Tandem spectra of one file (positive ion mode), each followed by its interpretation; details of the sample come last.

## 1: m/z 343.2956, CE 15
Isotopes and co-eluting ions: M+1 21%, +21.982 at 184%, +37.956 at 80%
240.2329 999 C15H30NO+
241.2367 186
What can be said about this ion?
Ion formula C19H39N2O3+; adduct and structure open. Likely class: Carboxylic acids and derivatives. Retention time: 10.4 min.

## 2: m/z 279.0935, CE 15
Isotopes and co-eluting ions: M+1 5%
77.0413 119
80.0583 43
92.9697 85
106.1183 42
107.0074 50
123.0026 39
127.0558 43
139.0556 39
171.0374 83
173.0516 58
181.0217 45
201.0472 999 C12H10OP+ (C6H6 lost)
201.1144 83
202.0450 56
203.0495 32
210.1299 63
245.1295 39
279.0947 452 precursor
Which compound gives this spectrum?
C18H15OP, seen as [M+H]+; assigned to Triphenylphosphine oxide, O=P(c1ccccc1)(c1ccccc1)c1ccccc1. Likely class: Benzene and substituted derivatives. Retention time: 10.4 min.
Structure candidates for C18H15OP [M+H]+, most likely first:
Triphenylphosphine oxide, O=P(c1ccccc1)(c1ccccc1)c1ccccc1 1.00
none of these 0.00

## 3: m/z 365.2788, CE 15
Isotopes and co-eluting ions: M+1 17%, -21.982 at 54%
126.0535 358
133.0782 236
194.9152 188
195.0721 188 C7H12N2NaO3+
216.1831 113
231.7831 100
240.2338 968 C15H30NO+
241.2356 196
262.2148 765
262.2224 149
263.2161 214
277.0504 126
307.2703 973
307.3523 275
308.2668 164
308.2781 118
349.2377 113
365.2795 999 precursor
Identity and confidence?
[M+Na]+ of C19H38N2O3: Lauramidopropyl betaine, CCCCCCCCCCCC(=O)NCCC[N+](C)(C)CC(=O)[O-], or an isomer much like it. Likely class: Carboxylic acids and derivatives. Retention time: 10.4 min.
Structure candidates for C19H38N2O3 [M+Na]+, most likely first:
Lauramidopropyl betaine, CCCCCCCCCCCC(=O)NCCC[N+](C)(C)CC(=O)[O-] 0.92
none of these 0.08

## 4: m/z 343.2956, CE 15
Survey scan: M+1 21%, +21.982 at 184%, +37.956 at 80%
95.0851 67 C7H11+
165.1659 36
203.0994 30
226.2167 41 C14H28NO+
240.2331 999 C15H30NO+
241.2354 238
Annotation?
Ion formula C19H39N2O3+; adduct and structure open. Retention time: 10.4 min.

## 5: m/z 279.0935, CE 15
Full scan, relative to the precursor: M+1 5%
60.9236 38
77.0383 95
134.0249 52
134.0966 70
150.0918 43
154.9520 41
171.0359 69
171.0429 78
173.0541 150
196.1157 61
199.0303 36
200.2098 33
201.0474 999 C12H10OP+ (C6H6 lost)
201.0549 137
202.0510 49
242.0395 33
279.0925 497 precursor
What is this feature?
C18H15OP, seen as [M+H]+; assigned to Triphenylphosphine oxide, O=P(c1ccccc1)(c1ccccc1)c1ccccc1. Retention time: 10.4 min.
Structure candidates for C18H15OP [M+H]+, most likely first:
Triphenylphosphine oxide, O=P(c1ccccc1)(c1ccccc1)c1ccccc1 0.98
none of these 0.02

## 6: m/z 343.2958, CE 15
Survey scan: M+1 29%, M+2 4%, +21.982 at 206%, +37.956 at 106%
83.0504 34
110.1068 46
136.0590 32
152.1057 37
184.1816 67
226.2215 33
240.2322 999 C15H30NO+
241.2368 163
242.2365 35
284.2115 31
289.2000 62
309.6980 50
328.2367 60
What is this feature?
Ion formula C19H39N2O3+; adduct and structure open. Retention time: 10.4 min.

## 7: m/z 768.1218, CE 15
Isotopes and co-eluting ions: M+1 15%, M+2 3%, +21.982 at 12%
72.0452 70 C3H6NO+
88.0245 148
136.0640 117
142.0873 67 C7H12NO2+
185.1023 43
261.1286 999
262.1277 100
341.0923 48
344.9205 48
411.0280 82
426.2464 50
428.0347 201
525.2883 58
578.4842 41
680.3109 59
691.4962 42
723.7111 49
768.1120 204 precursor
Annotation?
[M+H]+ of C21H36N7O16P3S: Coenzyme a, CC(C)(COP(=O)(O)OP(=O)(O)OCC1OC(n2cnc3c(N)ncnc32)C(O)C1OP(=O)(O)O)C(O)C(=O)NCCC(=O)NCCS, or an isomer much like it. Retention time: 10.5 min.
Structure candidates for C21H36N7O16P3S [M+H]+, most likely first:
Coenzyme a, CC(C)(COP(=O)(O)OP(=O)(O)OCC1OC(n2cnc3c(N)ncnc32)C(O)C1OP(=O)(O)O)C(O)C(=O)NCCC(=O)NCCS 0.48
none of these 0.52

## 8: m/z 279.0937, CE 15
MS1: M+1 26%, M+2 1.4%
65.0381 73
95.0470 34
128.0606 37
128.0654 72
135.0830 63
153.0711 163
169.0785 46
171.0872 37
173.0523 171
183.0386 100
201.0459 999 C12H10OP+ (C6H6 lost)
202.0478 43
203.2518 33
220.1438 39
239.0785 76
255.1884 39
263.1670 61
279.0917 389 precursor
What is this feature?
C18H15OP, seen as [M+H]+; assigned to Triphenylphosphine oxide, O=P(c1ccccc1)(c1ccccc1)c1ccccc1. Retention time: 10.6 min.
Structure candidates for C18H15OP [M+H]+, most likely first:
Triphenylphosphine oxide, O=P(c1ccccc1)(c1ccccc1)c1ccccc1 1.00
none of these 0.00

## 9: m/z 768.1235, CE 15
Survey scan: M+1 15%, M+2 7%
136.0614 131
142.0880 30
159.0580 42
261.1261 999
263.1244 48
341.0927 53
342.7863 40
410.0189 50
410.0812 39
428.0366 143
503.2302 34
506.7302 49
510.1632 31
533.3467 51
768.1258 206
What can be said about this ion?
[M+H]+ of C21H36N7O16P3S: Coenzyme a, CC(C)(COP(=O)(O)OP(=O)(O)OCC1OC(n2cnc3c(N)ncnc32)C(O)C1OP(=O)(O)O)C(O)C(=O)NCCC(=O)NCCS, or an isomer much like it. Retention time: 10.6 min.
Structure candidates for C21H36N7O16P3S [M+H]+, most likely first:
Coenzyme a, CC(C)(COP(=O)(O)OP(=O)(O)OCC1OC(n2cnc3c(N)ncnc32)C(O)C1OP(=O)(O)O)C(O)C(=O)NCCC(=O)NCCS 0.49
none of these 0.51

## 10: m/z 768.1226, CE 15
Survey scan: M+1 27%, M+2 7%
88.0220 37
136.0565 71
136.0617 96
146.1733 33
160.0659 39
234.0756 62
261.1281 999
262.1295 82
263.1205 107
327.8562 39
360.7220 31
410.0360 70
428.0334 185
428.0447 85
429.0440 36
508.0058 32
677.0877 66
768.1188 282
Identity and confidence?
[M+H]+ of C21H36N7O16P3S: Coenzyme a, CC(C)(COP(=O)(O)OP(=O)(O)OCC1OC(n2cnc3c(N)ncnc32)C(O)C1OP(=O)(O)O)C(O)C(=O)NCCC(=O)NCCS, or an isomer much like it. Retention time: 10.7 min.
Structure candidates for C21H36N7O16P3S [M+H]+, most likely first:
Coenzyme a, CC(C)(COP(=O)(O)OP(=O)(O)OCC1OC(n2cnc3c(N)ncnc32)C(O)C1OP(=O)(O)O)C(O)C(=O)NCCC(=O)NCCS 0.48
none of these 0.52

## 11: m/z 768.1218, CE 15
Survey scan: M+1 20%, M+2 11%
102.0386 36
119.0365 36
130.0860 44 C6H12NO2+
132.0475 42 C5H10NOS+
136.0625 147
159.0588 38
161.0557 54
206.0690 57
261.1267 999
262.1331 88
357.1553 47
428.0349 177
483.4746 40
508.0009 51
554.0163 38
752.4808 70
768.1139 47 precursor
768.1314 85
Best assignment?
[M+H]+ of C21H36N7O16P3S: Coenzyme a, CC(C)(COP(=O)(O)OP(=O)(O)OCC1OC(n2cnc3c(N)ncnc32)C(O)C1OP(=O)(O)O)C(O)C(=O)NCCC(=O)NCCS, or an isomer much like it. Retention time: 10.7 min.
Structure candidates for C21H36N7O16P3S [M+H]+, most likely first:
Coenzyme a, CC(C)(COP(=O)(O)OP(=O)(O)OCC1OC(n2cnc3c(N)ncnc32)C(O)C1OP(=O)(O)O)C(O)C(=O)NCCC(=O)NCCS 0.48
none of these 0.52

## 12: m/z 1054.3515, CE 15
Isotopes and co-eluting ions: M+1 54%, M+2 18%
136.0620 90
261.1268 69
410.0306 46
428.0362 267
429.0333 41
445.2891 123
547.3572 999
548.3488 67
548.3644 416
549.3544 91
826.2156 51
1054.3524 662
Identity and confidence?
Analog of myristoylCoA (CCCCCCCCCCCCCC(=O)SCCNC(=O)CCNC(=O)C(O)C(C)(C)COP(=O)(O)OP(=O)(O)OCC1OC(n2cnc3c(N)ncnc32)C(O)C1OP(=O)(O)O); mass difference +76.0313, +C6H4. Likely C41H66N7O17P3S, observed as [M+H]+. The formula is firmer than the structure. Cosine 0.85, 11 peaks. Retention time: 10.8 min.

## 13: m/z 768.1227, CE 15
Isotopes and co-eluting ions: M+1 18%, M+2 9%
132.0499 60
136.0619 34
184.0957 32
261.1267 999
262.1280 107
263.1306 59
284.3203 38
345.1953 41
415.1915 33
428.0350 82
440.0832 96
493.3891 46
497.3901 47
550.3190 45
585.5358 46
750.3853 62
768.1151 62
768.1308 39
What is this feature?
[M+H]+ of C21H36N7O16P3S: Coenzyme a, CC(C)(COP(=O)(O)OP(=O)(O)OCC1OC(n2cnc3c(N)ncnc32)C(O)C1OP(=O)(O)O)C(O)C(=O)NCCC(=O)NCCS, or an isomer much like it. Retention time: 11.0 min.
Structure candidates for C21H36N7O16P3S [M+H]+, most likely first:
Coenzyme a, CC(C)(COP(=O)(O)OP(=O)(O)OCC1OC(n2cnc3c(N)ncnc32)C(O)C1OP(=O)(O)O)C(O)C(=O)NCCC(=O)NCCS 0.48
none of these 0.52

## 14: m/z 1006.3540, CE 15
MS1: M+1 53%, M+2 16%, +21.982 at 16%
136.0611 36
159.0590 61 C6H11N2OS+
261.1289 44
397.2881 79
410.0303 32
428.0407 204
429.0406 46
498.3438 90
499.3565 999
500.3622 205
501.3581 32
598.3400 82
748.6199 31
1006.3555 384 precursor
Which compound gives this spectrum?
[M+H]+ of C37H66N7O17P3S: Palmityl-CoA, CCCCCCCCCCCCCCCC(=O)SCCNC(=O)CCNC(=O)C(O)C(C)(C)COP(=O)(O)OP(=O)(O)OCC1OC(n2cnc3c(N)ncnc32)C(O)C1OP(=O)(O)O, or an isomer much like it. Likely class: Fatty Acyls. Retention time: 11.1 min.
Structure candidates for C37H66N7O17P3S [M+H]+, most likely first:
Palmityl-CoA, CCCCCCCCCCCCCCCC(=O)SCCNC(=O)CCNC(=O)C(O)C(C)(C)COP(=O)(O)OP(=O)(O)OCC1OC(n2cnc3c(N)ncnc32)C(O)C1OP(=O)(O)O 0.23
methylpentadecanoyl-CoA, CCCCCCCCCCCCCC(C)C(=O)SCCNC(=O)CCNC(=O)C(O)C(C)(C)COP(=O)(O)OP(=O)(O)OCC1OC(n2cnc3c(N)ncnc32)C(O)C1OP(=O)(O)O 0.07
CCCCCCCCCC(C)CCCCC(=O)SCCNC(=O)CCNC(=O)C(O)C(C)(C)COP(=O)(O)OP(=O)(O)OCC1OC(n2cnc3c(N)ncnc32)C(O)C1OP(=O)(O)O 0.04
CCCC(C)CCCCCCCCCCC(=O)SCCNC(=O)CCNC(=O)C(O)C(C)(C)COP(=O)(O)OP(=O)(O)OCC1OC(n2cnc3c(N)ncnc32)C(O)C1OP(=O)(O)O 0.03
none of these 0.63

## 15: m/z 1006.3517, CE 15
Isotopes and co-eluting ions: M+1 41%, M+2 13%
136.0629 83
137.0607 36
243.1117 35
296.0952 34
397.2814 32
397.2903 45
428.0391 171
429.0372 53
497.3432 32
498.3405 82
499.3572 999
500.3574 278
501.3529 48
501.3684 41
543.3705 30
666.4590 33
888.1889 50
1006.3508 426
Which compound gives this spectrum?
[M+H]+ of C37H66N7O17P3S: Palmityl-CoA, CCCCCCCCCCCCCCCC(=O)SCCNC(=O)CCNC(=O)C(O)C(C)(C)COP(=O)(O)OP(=O)(O)OCC1OC(n2cnc3c(N)ncnc32)C(O)C1OP(=O)(O)O, or an isomer much like it. Retention time: 11.2 min.
Structure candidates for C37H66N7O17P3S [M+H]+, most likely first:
Palmityl-CoA, CCCCCCCCCCCCCCCC(=O)SCCNC(=O)CCNC(=O)C(O)C(C)(C)COP(=O)(O)OP(=O)(O)OCC1OC(n2cnc3c(N)ncnc32)C(O)C1OP(=O)(O)O 0.23
methylpentadecanoyl-CoA, CCCCCCCCCCCCCC(C)C(=O)SCCNC(=O)CCNC(=O)C(O)C(C)(C)COP(=O)(O)OP(=O)(O)OCC1OC(n2cnc3c(N)ncnc32)C(O)C1OP(=O)(O)O 0.07
CCCCCCCCCC(C)CCCCC(=O)SCCNC(=O)CCNC(=O)C(O)C(C)(C)COP(=O)(O)OP(=O)(O)OCC1OC(n2cnc3c(N)ncnc32)C(O)C1OP(=O)(O)O 0.04
CCCC(C)CCCCCCCCCCC(=O)SCCNC(=O)CCNC(=O)C(O)C(C)(C)COP(=O)(O)OP(=O)(O)OCC1OC(n2cnc3c(N)ncnc32)C(O)C1OP(=O)(O)O 0.03
none of these 0.63

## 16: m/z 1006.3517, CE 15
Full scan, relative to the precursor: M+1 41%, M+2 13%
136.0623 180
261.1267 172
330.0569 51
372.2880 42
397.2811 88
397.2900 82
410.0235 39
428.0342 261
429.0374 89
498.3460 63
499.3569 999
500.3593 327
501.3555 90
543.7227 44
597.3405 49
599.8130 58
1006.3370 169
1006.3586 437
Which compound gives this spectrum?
[M+H]+ of C37H66N7O17P3S: Palmityl-CoA, CCCCCCCCCCCCCCCC(=O)SCCNC(=O)CCNC(=O)C(O)C(C)(C)COP(=O)(O)OP(=O)(O)OCC1OC(n2cnc3c(N)ncnc32)C(O)C1OP(=O)(O)O, or an isomer much like it. Retention time: 11.2 min.
Structure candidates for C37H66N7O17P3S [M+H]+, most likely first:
Palmityl-CoA, CCCCCCCCCCCCCCCC(=O)SCCNC(=O)CCNC(=O)C(O)C(C)(C)COP(=O)(O)OP(=O)(O)OCC1OC(n2cnc3c(N)ncnc32)C(O)C1OP(=O)(O)O 0.23
methylpentadecanoyl-CoA, CCCCCCCCCCCCCC(C)C(=O)SCCNC(=O)CCNC(=O)C(O)C(C)(C)COP(=O)(O)OP(=O)(O)OCC1OC(n2cnc3c(N)ncnc32)C(O)C1OP(=O)(O)O 0.07
CCCCCCCCCC(C)CCCCC(=O)SCCNC(=O)CCNC(=O)C(O)C(C)(C)COP(=O)(O)OP(=O)(O)OCC1OC(n2cnc3c(N)ncnc32)C(O)C1OP(=O)(O)O 0.04
CCCC(C)CCCCCCCCCCC(=O)SCCNC(=O)CCNC(=O)C(O)C(C)(C)COP(=O)(O)OP(=O)(O)OCC1OC(n2cnc3c(N)ncnc32)C(O)C1OP(=O)(O)O 0.03
none of these 0.63

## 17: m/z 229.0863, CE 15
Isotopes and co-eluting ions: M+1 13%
105.0343 99 C7H5O+
123.0429 58 C7H7O2+
131.0870 301
133.1028 94
151.0378 999 C8H7O3+ (C6H6 lost)
151.0456 133
151.0693 128
153.0416 62
181.1012 66
203.0868 124
219.8538 149
229.0840 368 precursor
What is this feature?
Ion formula C14H13O3+; adduct and structure open. Retention time: 11.4 min.
Structure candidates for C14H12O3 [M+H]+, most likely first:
oxybenzone, COc1ccc(C(=O)c2ccccc2)c(O)c1 0.26
none of these 0.74

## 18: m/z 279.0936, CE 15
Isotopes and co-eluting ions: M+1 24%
128.0625 78
129.0716 92
136.0540 53
151.1079 125
172.8901 42
173.0427 30
173.0520 111
174.0561 134
195.1891 52
201.0477 731 C12H10OP+ (C6H6 lost)
202.0485 105
202.0534 180
202.1381 29
204.0613 46
223.0949 35
251.1561 82
261.1692 49
279.0939 999 precursor
What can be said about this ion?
C18H15OP, seen as [M+H]+; assigned to Triphenylphosphine oxide, O=P(c1ccccc1)(c1ccccc1)c1ccccc1. Likely class: Benzene and substituted derivatives. Retention time: 11.4 min.
Structure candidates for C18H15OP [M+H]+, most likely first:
Triphenylphosphine oxide, O=P(c1ccccc1)(c1ccccc1)c1ccccc1 1.00
none of these 0.00

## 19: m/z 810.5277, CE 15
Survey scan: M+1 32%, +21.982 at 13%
131.0869 39
145.1020 49 C11H13+
159.1177 48 C12H15+
215.1332 33
245.2929 39
265.2108 32
339.2922 34
341.3059 280 C21H41O3+
342.3116 45
625.5198 999
626.5149 199
626.5262 285
627.5282 244
627.5397 95
628.5374 115
712.5457 43 C44H74NO6+ (H3PO4 lost)
810.5229 46 precursor
810.5370 55
Annotation?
PS 38:5, C44H76NO10P, [M+H]+; phosphatidylserine by its class-specific fragments. Sum composition; the individual chains are not resolved. Retention time: 13.4 min.

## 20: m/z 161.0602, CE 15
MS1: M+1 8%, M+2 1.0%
79.0536 89 C6H7+ (C4H2O2 lost)
89.0391 143 C7H5+ (C3H4O2 lost)
90.0408 180
90.0463 511
103.0547 350 C8H7+ (C2H2O2 lost)
105.0745 143
118.0434 84
118.0856 148
119.0443 350
133.0645 999 C9H9O+ (CO lost)
161.0575 89 precursor
Identity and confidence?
Likely formula C10H8O2 ([M+H]+, ion C10H9O2+). Retention time: 13.7 min.
Structure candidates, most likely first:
4-Methylcoumarin, Cc1cc(=O)oc2ccccc12 as [M+H]+ 0.26
3-Methoxycinnamic acid, COc1cccc(C=CC(=O)O)c1 as [M+H-H2O]+ 0.03
none of these 0.71

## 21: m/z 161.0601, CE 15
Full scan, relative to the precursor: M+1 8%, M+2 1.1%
77.0398 428 C6H5+ (C4H4O2 lost)
79.0531 165 C6H7+ (C4H2O2 lost)
91.0543 247 C7H7+ (C3H2O2 lost)
118.0412 871
131.0507 210
133.0653 999 C9H9O+ (CO lost)
What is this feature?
Ion formula C10H9O2+; adduct and structure open. Retention time: 13.7 min.

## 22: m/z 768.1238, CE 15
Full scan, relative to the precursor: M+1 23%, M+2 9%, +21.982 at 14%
132.0484 54 C5H10NOS+
136.0629 124
159.0604 59
243.1168 70
261.1267 999
262.1292 215
330.0542 35
341.0945 31
428.0362 237
768.1234 187 precursor
Identity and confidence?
[M+H]+ of C21H36N7O16P3S: Coenzyme a, CC(C)(COP(=O)(O)OP(=O)(O)OCC1OC(n2cnc3c(N)ncnc32)C(O)C1OP(=O)(O)O)C(O)C(=O)NCCC(=O)NCCS, or an isomer much like it. Retention time: 14.5 min.
Structure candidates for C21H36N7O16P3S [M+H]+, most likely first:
Coenzyme a, CC(C)(COP(=O)(O)OP(=O)(O)OCC1OC(n2cnc3c(N)ncnc32)C(O)C1OP(=O)(O)O)C(O)C(=O)NCCC(=O)NCCS 0.47
none of these 0.53

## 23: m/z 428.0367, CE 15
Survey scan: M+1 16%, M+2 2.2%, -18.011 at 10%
93.0701 93 C7H9+
136.0614 999
137.0653 43
138.0892 34
202.0107 93
217.1031 37
239.0793 31
262.1865 37
276.0728 41 C9H15N3O5P+
282.1488 49
285.1926 32
303.1099 35
311.3095 47
325.3211 37
329.1480 31
369.2022 64
398.1726 40
412.2812 75
What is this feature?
Ion formula C10H16N5O10P2+; adduct and structure open. Retention time: 14.6 min.
Structure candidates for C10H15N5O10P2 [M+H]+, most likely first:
Adenosine 5'-diphosphate, Nc1ncnc2c1ncn2C1OC(COP(=O)(O)OP(=O)(O)O)C(O)C1O 0.19
Adenosine 3',5'-diphosphate, Nc1ncnc2c1ncn2C1OC(COP(=O)(O)O)C(OP(=O)(O)O)C1O 0.03
Nc1ncnc2c1ncn2C1OC(CO)C(O)C1OP(=O)(O)OP(=O)(O)O 0.03
none of these 0.75

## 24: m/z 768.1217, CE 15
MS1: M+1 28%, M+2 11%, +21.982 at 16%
76.0540 46
102.9311 42
125.1063 50 C7H13N2+
136.0624 162
156.1459 32
159.0584 52 C6H11N2OS+
243.1181 80
251.8943 33
261.1271 999
262.1298 131
428.0366 279
490.2283 39
508.0036 39
762.8115 38
768.1232 218 precursor
Which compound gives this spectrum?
[M+H]+ of C21H36N7O16P3S: Coenzyme a, CC(C)(COP(=O)(O)OP(=O)(O)OCC1OC(n2cnc3c(N)ncnc32)C(O)C1OP(=O)(O)O)C(O)C(=O)NCCC(=O)NCCS, or an isomer much like it. Retention time: 14.6 min.
Structure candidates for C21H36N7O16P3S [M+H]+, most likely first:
Coenzyme a, CC(C)(COP(=O)(O)OP(=O)(O)OCC1OC(n2cnc3c(N)ncnc32)C(O)C1OP(=O)(O)O)C(O)C(=O)NCCC(=O)NCCS 0.46
none of these 0.54

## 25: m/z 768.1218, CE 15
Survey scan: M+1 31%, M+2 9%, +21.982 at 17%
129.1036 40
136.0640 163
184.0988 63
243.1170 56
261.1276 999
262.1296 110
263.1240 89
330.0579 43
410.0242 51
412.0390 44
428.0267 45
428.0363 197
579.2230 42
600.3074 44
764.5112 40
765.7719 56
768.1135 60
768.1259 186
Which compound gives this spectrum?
[M+H]+ of C21H36N7O16P3S: Coenzyme a, CC(C)(COP(=O)(O)OP(=O)(O)OCC1OC(n2cnc3c(N)ncnc32)C(O)C1OP(=O)(O)O)C(O)C(=O)NCCC(=O)NCCS, or an isomer much like it. Retention time: 14.7 min.
Structure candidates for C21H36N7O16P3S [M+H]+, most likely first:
Coenzyme a, CC(C)(COP(=O)(O)OP(=O)(O)OCC1OC(n2cnc3c(N)ncnc32)C(O)C1OP(=O)(O)O)C(O)C(=O)NCCC(=O)NCCS 0.45
none of these 0.55

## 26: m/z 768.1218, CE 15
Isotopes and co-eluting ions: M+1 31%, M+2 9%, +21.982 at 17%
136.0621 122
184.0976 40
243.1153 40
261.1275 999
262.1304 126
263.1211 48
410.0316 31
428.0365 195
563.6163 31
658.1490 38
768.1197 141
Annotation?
[M+H]+ of C21H36N7O16P3S: Coenzyme a, CC(C)(COP(=O)(O)OP(=O)(O)OCC1OC(n2cnc3c(N)ncnc32)C(O)C1OP(=O)(O)O)C(O)C(=O)NCCC(=O)NCCS, or an isomer much like it. Likely class: Purine nucleotides. Retention time: 14.7 min.
Structure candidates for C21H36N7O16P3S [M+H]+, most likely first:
Coenzyme a, CC(C)(COP(=O)(O)OP(=O)(O)OCC1OC(n2cnc3c(N)ncnc32)C(O)C1OP(=O)(O)O)C(O)C(=O)NCCC(=O)NCCS 0.46
none of these 0.54

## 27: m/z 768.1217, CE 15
136.0625 110
141.0668 67
159.0592 94 C6H11N2OS+
171.0608 146
243.1157 69
255.9138 85
261.1274 999
262.1295 206
330.0592 73
410.0263 67
425.3359 84
428.0356 241
456.8045 78
712.9995 75
723.6649 115
729.9722 140
748.8991 168
768.1270 301 precursor
Identity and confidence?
[M+H]+ of C21H36N7O16P3S: Coenzyme a, CC(C)(COP(=O)(O)OP(=O)(O)OCC1OC(n2cnc3c(N)ncnc32)C(O)C1OP(=O)(O)O)C(O)C(=O)NCCC(=O)NCCS, or an isomer much like it. Retention time: 14.7 min.
Structure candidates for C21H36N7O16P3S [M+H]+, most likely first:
Coenzyme a, CC(C)(COP(=O)(O)OP(=O)(O)OCC1OC(n2cnc3c(N)ncnc32)C(O)C1OP(=O)(O)O)C(O)C(=O)NCCC(=O)NCCS 0.45
CC(C)(COP(=O)(O)OP(=O)(O)OCC1OC(n2cnc3c(N)ncnc32)C(OP(=O)(O)O)C1O)C(O)C(=O)NCCC(=O)NCCS 0.24
CC(C)(CC(O)C(=O)NCCC(=O)NCCS)OP(=O)(O)OP(=O)(O)OCC1OC(n2cnc3c(N)ncnc32)C(O)C1OP(=O)(O)O 0.14
CC(C)(COP(=O)(OCC1OC(n2cnc3c(N)ncnc32)C(O)C1OP(=O)(O)O)OP(=O)(O)O)C(O)C(=O)NCCC(=O)NCCS 0.08
none of these 0.09

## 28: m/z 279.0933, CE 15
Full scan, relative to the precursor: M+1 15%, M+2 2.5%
95.0043 172
110.0199 42
128.0638 116
133.0183 65
139.0556 57
141.0700 72
142.0733 31
150.0761 33
171.0309 35
171.0376 72
173.0524 285
183.0371 37
184.0375 63
199.0702 67
201.0461 999 C12H10OP+ (C6H6 lost)
202.0541 116
265.0505 120
279.0937 709 precursor
Annotation?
C18H15OP, seen as [M+H]+; assigned to Triphenylphosphine oxide, O=P(c1ccccc1)(c1ccccc1)c1ccccc1. Likely class: Benzene and substituted derivatives. Retention time: 14.9 min.
Structure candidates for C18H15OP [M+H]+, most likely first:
Triphenylphosphine oxide, O=P(c1ccccc1)(c1ccccc1)c1ccccc1 1.00
none of these 0.00

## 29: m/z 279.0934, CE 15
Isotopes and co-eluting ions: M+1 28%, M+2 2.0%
68.0946 90
95.0045 42
109.0742 42
128.0625 37
130.1291 57
132.1212 77
148.0692 250
153.0670 47
170.0312 49
173.0499 51
174.0562 53
192.0266 128
201.0463 999 C12H10OP+ (C6H6 lost)
202.0469 152
202.0538 104
203.0534 38
265.1229 49
279.0953 448 precursor
Which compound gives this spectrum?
C18H15OP, seen as [M+H]+; assigned to Triphenylphosphine oxide, O=P(c1ccccc1)(c1ccccc1)c1ccccc1. Likely class: Benzene and substituted derivatives. Retention time: 14.9 min.
Structure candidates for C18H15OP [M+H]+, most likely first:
Triphenylphosphine oxide, O=P(c1ccccc1)(c1ccccc1)c1ccccc1 1.00
none of these 0.00

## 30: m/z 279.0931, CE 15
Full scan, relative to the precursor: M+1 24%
123.0024 66
157.0183 68
163.1082 245
171.0378 72
173.0520 292
174.0570 49
183.0384 233
183.1126 234
195.0391 84
200.8413 51
201.0467 999 C12H10OP+ (C6H6 lost)
202.0453 45
202.0505 150
202.1153 157
207.1020 45
218.0936 66
272.1250 248
279.0920 557 precursor
Best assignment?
C18H15OP, seen as [M+H]+; assigned to Triphenylphosphine oxide, O=P(c1ccccc1)(c1ccccc1)c1ccccc1. Retention time: 15.0 min.
Structure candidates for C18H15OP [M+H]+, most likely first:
Triphenylphosphine oxide, O=P(c1ccccc1)(c1ccccc1)c1ccccc1 1.00
none of these 0.00

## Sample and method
Mass spectrometer: Waters SYNAPT G2-S
